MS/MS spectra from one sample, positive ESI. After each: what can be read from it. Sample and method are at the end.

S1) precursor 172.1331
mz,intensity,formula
172.133,3,precursor
155.107,22,C9H15O2+ (loss of NH3)
137.096,7,C9H13O+ (loss of H2O + NH3)
119.086,7,C9H11+ (loss of 2 H2O + NH3)
111.081,5,C7H11O+ (loss of C2H7NO)
110.105,10,
109.102,100,C8H13+ (loss of CH5NO2)
95.086,7,C7H11+ (loss of C2H7NO2)
83.086,4,C6H11+ (loss of C3H7NO2)
81.070,4,C6H9+ (loss of C3H9NO2)
71.050,4,
67.055,55,C5H7+
59.050,4,
Interpretation: Likely formula C9H14O2 ([M+NH4]+, ion C9H18NO2+). Retention 6.4 min.

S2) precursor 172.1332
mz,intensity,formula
155.107,23,C9H15O2+ (loss of NH3)
137.096,8,C9H13O+ (loss of H2O + NH3)
119.086,7,C9H11+ (loss of 2 H2O + NH3)
111.081,3,
110.105,10,
109.102,100,C8H13+ (loss of CH5NO2)
95.086,7,C7H11+ (loss of C2H7NO2)
83.086,6,C6H11+ (loss of C3H7NO2)
81.071,5,C6H9+ (loss of C3H9NO2)
71.050,4,
67.055,50,C5H7+
59.050,4,
Interpretation: Likely formula C9H14O2 ([M+NH4]+, ion C9H18NO2+). Retention 5.9 min.

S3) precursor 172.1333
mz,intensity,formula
172.133,3,precursor
155.107,20,C9H15O2+ (loss of NH3)
137.096,7,C9H13O+ (loss of H2O + NH3)
119.086,8,C9H11+ (loss of 2 H2O + NH3)
111.081,4,C7H11O+ (loss of C2H7NO)
110.105,11,
109.102,100,C8H13+ (loss of CH5NO2)
95.086,6,C7H11+ (loss of C2H7NO2)
93.070,3,
91.055,3,
83.086,6,C6H11+ (loss of C3H7NO2)
81.071,5,C6H9+ (loss of C3H9NO2)
71.050,3,
68.058,3,
67.055,53,C5H7+
59.050,3,
Interpretation: Likely formula C9H14O2 ([M+NH4]+, ion C9H18NO2+). Retention 5.5 min.

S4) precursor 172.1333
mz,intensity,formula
172.133,3,precursor
155.107,20,C9H15O2+ (loss of NH3)
137.096,6,C9H13O+ (loss of H2O + NH3)
119.086,8,C9H11+ (loss of 2 H2O + NH3)
111.081,4,
110.105,11,
109.102,100,C8H13+ (loss of CH5NO2)
95.086,6,C7H11+ (loss of C2H7NO2)
91.055,3,
83.086,5,C6H11+ (loss of C3H7NO2)
81.070,5,C6H9+ (loss of C3H9NO2)
71.050,4,
67.055,55,C5H7+
59.050,4,
Interpretation: Likely formula C9H14O2 ([M+NH4]+, ion C9H18NO2+). Retention 4.5 min.

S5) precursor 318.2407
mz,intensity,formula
318.240,100,precursor
221.920,5,
160.051,4,
151.097,25,
91.888,3,
90.977,10,
89.060,29,
87.043,3,
85.985,3,
69.992,3,C2NO2+
64.978,3,
62.914,3,
Interpretation: The ion is C18H33NNaO2+. This ion alone may not settle the call. Retention 6.0 min.

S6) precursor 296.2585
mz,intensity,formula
296.259,21,precursor
280.236,14,
279.232,97,C18H31O2+ (loss of NH3)
261.222,15,C18H29O+ (loss of H2O + NH3)
254.285,14,
243.211,12,C18H27+ (loss of 2 H2O + NH3)
179.143,9,C12H19O+
161.132,8,C12H17+
149.133,9,C11H17+
147.117,26,C11H15+
137.133,15,C10H17+
135.117,17,C10H15+
123.117,18,C9H15+
121.102,11,C9H13+
111.117,8,C8H15+
109.102,59,C8H13+
107.086,11,C8H11+
105.070,8,C8H9+
99.081,21,C6H11O+
97.102,14,C7H13+
95.086,100,C7H11+
93.070,16,C7H9+
90.977,24,
85.102,8,C6H13+
85.065,13,C5H9O+
83.086,32,C6H11+
82.946,16,
81.071,73,C6H9+
80.948,17,
79.055,8,C6H7+
71.086,28,C5H11+
69.071,28,C5H9+
67.055,37,C5H7+
60.045,9,
57.071,29,C4H9+
55.055,18,C4H7+
Interpretation: The ion is C18H34NO2+. Retention 5.2 min.

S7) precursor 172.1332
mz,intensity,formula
172.133,4,precursor
155.107,21,C9H15O2+ (loss of NH3)
137.096,7,C9H13O+ (loss of H2O + NH3)
119.086,9,C9H11+ (loss of 2 H2O + NH3)
110.105,10,
109.102,100,C8H13+ (loss of CH5NO2)
95.086,8,C7H11+ (loss of C2H7NO2)
93.070,3,
83.086,5,C6H11+ (loss of C3H7NO2)
81.070,5,C6H9+ (loss of C3H9NO2)
67.055,50,C5H7+
59.050,3,
Interpretation: Likely formula C9H14O2 ([M+NH4]+, ion C9H18NO2+). Retention 6.5 min.

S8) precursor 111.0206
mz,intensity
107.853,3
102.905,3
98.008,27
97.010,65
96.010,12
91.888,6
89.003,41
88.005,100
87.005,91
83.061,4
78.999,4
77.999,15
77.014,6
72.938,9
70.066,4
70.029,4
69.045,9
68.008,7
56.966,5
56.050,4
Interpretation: No confident match or formula. Retention 6.0 min.

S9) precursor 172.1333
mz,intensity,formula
155.107,22,C9H15O2+ (loss of NH3)
137.096,6,C9H13O+ (loss of H2O + NH3)
119.086,7,C9H11+ (loss of 2 H2O + NH3)
111.081,3,
110.105,9,
109.102,100,C8H13+ (loss of CH5NO2)
95.086,6,C7H11+ (loss of C2H7NO2)
83.086,6,C6H11+ (loss of C3H7NO2)
81.071,6,C6H9+ (loss of C3H9NO2)
71.050,3,
67.055,52,C5H7+
59.050,3,
Interpretation: Likely formula C9H14O2 ([M+NH4]+, ion C9H18NO2+). Retention 5.7 min.

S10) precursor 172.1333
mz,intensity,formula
155.107,20,C9H15O2+ (loss of NH3)
137.096,6,C9H13O+ (loss of H2O + NH3)
119.086,7,C9H11+ (loss of 2 H2O + NH3)
111.081,4,C7H11O+ (loss of C2H7NO)
110.105,10,
109.102,100,C8H13+ (loss of CH5NO2)
95.086,6,C7H11+ (loss of C2H7NO2)
83.086,5,C6H11+ (loss of C3H7NO2)
81.071,5,C6H9+ (loss of C3H9NO2)
71.050,3,
67.055,50,C5H7+
59.050,4,
Interpretation: The ion is C9H18NO2+. Retention 4.8 min.

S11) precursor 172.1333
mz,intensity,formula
172.133,3,precursor
155.107,23,C9H15O2+ (loss of NH3)
137.096,6,C9H13O+ (loss of H2O + NH3)
119.086,8,C9H11+ (loss of 2 H2O + NH3)
111.081,4,C7H11O+ (loss of C2H7NO)
110.105,10,
109.102,100,C8H13+ (loss of CH5NO2)
95.086,6,C7H11+ (loss of C2H7NO2)
93.070,3,
91.055,3,
83.086,6,C6H11+ (loss of C3H7NO2)
81.071,5,C6H9+ (loss of C3H9NO2)
71.050,3,
68.058,3,
67.055,53,C5H7+
59.050,4,
Interpretation: The ion is C9H18NO2+. Retention 4.6 min.

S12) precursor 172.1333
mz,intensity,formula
172.133,3,precursor
155.107,24,C9H15O2+ (loss of NH3)
137.096,5,C9H13O+ (loss of H2O + NH3)
119.086,7,C9H11+ (loss of 2 H2O + NH3)
111.081,4,
110.105,10,
109.102,100,C8H13+ (loss of CH5NO2)
95.086,7,C7H11+ (loss of C2H7NO2)
91.055,3,
83.086,5,C6H11+ (loss of C3H7NO2)
81.071,5,C6H9+ (loss of C3H9NO2)
71.050,3,
67.055,54,C5H7+
59.050,4,
Interpretation: The ion is C9H18NO2+. Retention 6.0 min.

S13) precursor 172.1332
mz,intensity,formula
155.107,21,C9H15O2+ (loss of NH3)
137.096,7,C9H13O+ (loss of H2O + NH3)
119.086,7,C9H11+ (loss of 2 H2O + NH3)
111.081,4,
110.105,9,
109.102,100,C8H13+ (loss of CH5NO2)
95.086,6,C7H11+ (loss of C2H7NO2)
91.055,4,
83.086,5,C6H11+ (loss of C3H7NO2)
81.071,4,C6H9+ (loss of C3H9NO2)
71.050,3,
68.058,4,
67.055,52,C5H7+
59.050,4,
Interpretation: Likely formula C9H14O2 ([M+NH4]+, ion C9H18NO2+). Retention 5.2 min.

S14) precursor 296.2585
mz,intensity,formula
296.258,32,precursor
280.235,19,
279.232,80,C18H31O2+ (loss of NH3)
261.221,41,C18H29O+ (loss of H2O + NH3)
254.285,16,
243.210,28,C18H27+ (loss of 2 H2O + NH3)
233.227,42,C17H29+ (loss of CH5NO2)
183.138,33,C11H19O2+
169.122,15,C10H17O2+
167.143,15,C11H19O+
153.128,19,C10H17O+
149.133,21,C11H17+
141.127,65,C9H17O+
137.132,14,C10H17+
135.117,54,C10H15+
127.112,23,C8H15O+
123.117,28,C9H15+
121.101,84,C9H13+
119.086,14,C9H11+
111.117,14,C8H15+
109.102,51,C8H13+
107.086,39,C8H11+
97.102,30,C7H13+
95.086,64,C7H11+
93.070,41,C7H9+
90.977,44,
83.086,66,C6H11+
82.946,15,
81.071,100,C6H9+
80.949,26,
79.055,24,C6H7+
71.086,58,C5H11+
69.071,59,C5H9+
67.055,42,C5H7+
57.071,97,C4H9+
55.055,26,C4H7+
Interpretation: The ion is C18H34NO2+. Retention 5.6 min.

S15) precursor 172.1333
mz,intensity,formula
155.107,22,C9H15O2+ (loss of NH3)
137.096,6,C9H13O+ (loss of H2O + NH3)
119.086,8,C9H11+ (loss of 2 H2O + NH3)
111.081,5,C7H11O+ (loss of C2H7NO)
110.105,10,
109.102,100,C8H13+ (loss of CH5NO2)
95.086,6,C7H11+ (loss of C2H7NO2)
83.086,5,C6H11+ (loss of C3H7NO2)
81.071,4,C6H9+ (loss of C3H9NO2)
67.055,48,C5H7+
Interpretation: Likely formula C9H14O2 ([M+NH4]+, ion C9H18NO2+). Retention 5.0 min.

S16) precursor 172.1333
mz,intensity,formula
172.133,3,precursor
155.107,20,C9H15O2+ (loss of NH3)
137.096,8,C9H13O+ (loss of H2O + NH3)
119.086,9,C9H11+ (loss of 2 H2O + NH3)
111.081,5,C7H11O+ (loss of C2H7NO)
110.105,11,
109.102,100,C8H13+ (loss of CH5NO2)
95.086,5,C7H11+ (loss of C2H7NO2)
83.086,5,C6H11+ (loss of C3H7NO2)
81.070,5,C6H9+ (loss of C3H9NO2)
67.055,52,C5H7+
59.050,4,
Interpretation: Likely formula C9H14O2 ([M+NH4]+, ion C9H18NO2+). Retention 6.2 min.

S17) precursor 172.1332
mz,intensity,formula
155.107,18,C9H15O2+ (loss of NH3)
137.096,7,C9H13O+ (loss of H2O + NH3)
119.086,8,C9H11+ (loss of 2 H2O + NH3)
111.081,4,C7H11O+ (loss of C2H7NO)
110.105,11,
109.102,100,C8H13+ (loss of CH5NO2)
95.086,7,C7H11+ (loss of C2H7NO2)
91.055,4,
83.086,6,C6H11+ (loss of C3H7NO2)
81.071,5,C6H9+ (loss of C3H9NO2)
71.050,3,
68.058,3,
67.055,50,C5H7+
59.050,4,
Interpretation: Likely formula C9H14O2 ([M+NH4]+, ion C9H18NO2+). Retention 5.3 min.

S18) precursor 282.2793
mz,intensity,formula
282.279,100,precursor
269.716,4,
240.269,30,C16H34N+ (loss of C2H2O)
111.117,18,C8H15+
97.102,30,C7H13+
91.888,6,
90.977,5,
85.102,9,C6H13+
83.086,30,C6H11+
80.948,6,
71.086,12,C5H11+
69.071,28,C5H9+
65.900,3,
60.045,16,C2H6NO+
57.071,16,C4H9+
55.055,16,C4H7+
Interpretation: The ion is C18H36NO+. Retention 4.8 min.

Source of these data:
MS platform: Q Exactive
Study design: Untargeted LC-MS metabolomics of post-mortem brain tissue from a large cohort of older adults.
Run type: blank
Dataset: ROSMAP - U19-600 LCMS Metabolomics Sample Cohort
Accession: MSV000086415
